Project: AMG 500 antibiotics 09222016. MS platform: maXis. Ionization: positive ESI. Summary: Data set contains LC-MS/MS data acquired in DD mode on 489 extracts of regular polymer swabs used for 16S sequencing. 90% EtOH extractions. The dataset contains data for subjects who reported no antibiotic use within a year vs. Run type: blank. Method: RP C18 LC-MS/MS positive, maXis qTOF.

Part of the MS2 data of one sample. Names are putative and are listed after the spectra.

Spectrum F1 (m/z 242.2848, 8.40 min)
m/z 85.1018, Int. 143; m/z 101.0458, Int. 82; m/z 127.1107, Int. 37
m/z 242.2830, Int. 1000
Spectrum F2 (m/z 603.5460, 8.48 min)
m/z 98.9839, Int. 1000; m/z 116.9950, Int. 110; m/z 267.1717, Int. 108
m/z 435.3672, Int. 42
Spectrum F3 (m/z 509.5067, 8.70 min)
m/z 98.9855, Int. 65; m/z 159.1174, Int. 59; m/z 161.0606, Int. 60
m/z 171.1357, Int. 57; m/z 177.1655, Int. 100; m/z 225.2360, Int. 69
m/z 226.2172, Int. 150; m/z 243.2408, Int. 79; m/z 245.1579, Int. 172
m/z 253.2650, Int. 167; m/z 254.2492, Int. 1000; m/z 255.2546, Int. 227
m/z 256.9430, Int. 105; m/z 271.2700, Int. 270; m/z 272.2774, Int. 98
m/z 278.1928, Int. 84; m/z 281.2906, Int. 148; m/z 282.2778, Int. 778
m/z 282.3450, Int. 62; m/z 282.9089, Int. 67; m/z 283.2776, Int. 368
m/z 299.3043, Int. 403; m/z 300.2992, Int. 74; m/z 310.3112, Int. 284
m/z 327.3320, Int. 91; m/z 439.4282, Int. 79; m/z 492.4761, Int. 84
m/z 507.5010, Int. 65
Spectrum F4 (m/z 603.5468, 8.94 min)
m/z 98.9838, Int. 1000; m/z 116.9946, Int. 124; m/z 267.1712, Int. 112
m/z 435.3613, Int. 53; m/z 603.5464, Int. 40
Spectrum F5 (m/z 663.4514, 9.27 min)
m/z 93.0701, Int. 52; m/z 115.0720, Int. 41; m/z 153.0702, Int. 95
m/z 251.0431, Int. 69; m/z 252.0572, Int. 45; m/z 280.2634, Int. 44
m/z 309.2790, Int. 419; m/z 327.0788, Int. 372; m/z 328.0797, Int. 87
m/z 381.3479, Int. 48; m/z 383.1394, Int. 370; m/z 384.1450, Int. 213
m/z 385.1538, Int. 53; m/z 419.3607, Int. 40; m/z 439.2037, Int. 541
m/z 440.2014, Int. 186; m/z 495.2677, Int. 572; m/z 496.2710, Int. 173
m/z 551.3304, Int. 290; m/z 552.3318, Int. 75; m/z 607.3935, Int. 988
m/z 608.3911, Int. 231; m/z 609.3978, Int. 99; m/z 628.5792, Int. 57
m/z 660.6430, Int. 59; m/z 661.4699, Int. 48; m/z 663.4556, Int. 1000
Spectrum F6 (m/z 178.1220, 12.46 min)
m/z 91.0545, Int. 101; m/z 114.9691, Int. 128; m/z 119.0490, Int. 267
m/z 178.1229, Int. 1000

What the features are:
F1 (242.2848): The ion is C16H36N+. Class: Organonitrogen compounds.
F2 (603.5460): Assigned ions: 267.1717 C12H28O4P+, 98.9839 H4O4P+. Likely formula C36H75O4P ([M+H]+, ion C36H76O4P+). Class: Organic phosphoric acids and derivatives.
Structure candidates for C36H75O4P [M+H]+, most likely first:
- tridodecyl phosphate, CCCCCCCCCCCCOP(=O)(OCCCCCCCCCCCC)OCCCCCCCCCCCC (0.45)
- tris(2-butyloctyl) phosphate, CCCCCCC(CCCC)COP(=O)(OCC(CCCC)CCCCCC)OCC(CCCC)CCCCCC (0.06)
- tris(10-methylundecyl) phosphate, CC(C)CCCCCCCCCOP(=O)(OCCCCCCCCCC(C)C)OCCCCCCCCCC(C)C (0.06)
- tris(2,6,8-trimethylnonyl) phosphate, CC(C)CC(C)CCCC(C)COP(=O)(OCC(C)CCCC(C)CC(C)C)OCC(C)CCCC(C)CC(C)C (0.05)
- none of these (0.38)
F3 (509.5067): Fragments: 299.3043 C18H39N2O+, 282.2778 C18H36NO+, 254.2492 C16H32NO+. Likely formula C32H64N2O2 ([M+H]+, ion C32H65N2O2+). Class: Fatty Acyls.
Structure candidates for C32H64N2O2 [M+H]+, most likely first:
- N-[2-(tetradecanoylamino)ethyl]hexadecanamide, CCCCCCCCCCCCCCCC(=O)NCCNC(=O)CCCCCCCCCCCCC (0.50)
- none of these (0.50)
F4 (603.5468): Likely formula C36H75O4P ([M+H]+, ion C36H76O4P+). Class: Organic phosphoric acids and derivatives.
Structure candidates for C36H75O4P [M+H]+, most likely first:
- tridodecyl phosphate, CCCCCCCCCCCCOP(=O)(OCCCCCCCCCCCC)OCCCCCCCCCCCC (0.45)
- tris(2-butyloctyl) phosphate, CCCCCCC(CCCC)COP(=O)(OCC(CCCC)CCCCCC)OCC(CCCC)CCCCCC (0.06)
- tris(10-methylundecyl) phosphate, CC(C)CCCCCCCCCOP(=O)(OCCCCCCCCCC(C)C)OCCCCCCCCCC(C)C (0.06)
- tris(2,6,8-trimethylnonyl) phosphate, CC(C)CC(C)CCCC(C)COP(=O)(OCC(C)CCCC(C)CC(C)C)OCC(C)CCCC(C)CC(C)C (0.05)
- none of these (0.38)
F5 (663.4514): Tentative: Tris(2,4-di-tert-butylphenyl)phosphate (C42H63O4P, [M+H]+), CC(C)(C)c1ccc(OP(=O)(Oc2ccc(C(C)(C)C)cc2C(C)(C)C)Oc2ccc(C(C)(C)C)cc2C(C)(C)C)c(C(C)(C)C)c1, or a close isomer. (Organic acids and derivatives / Organic phosphoric acids and derivatives)
F6 (178.1220): The ion is C11H16NO+.
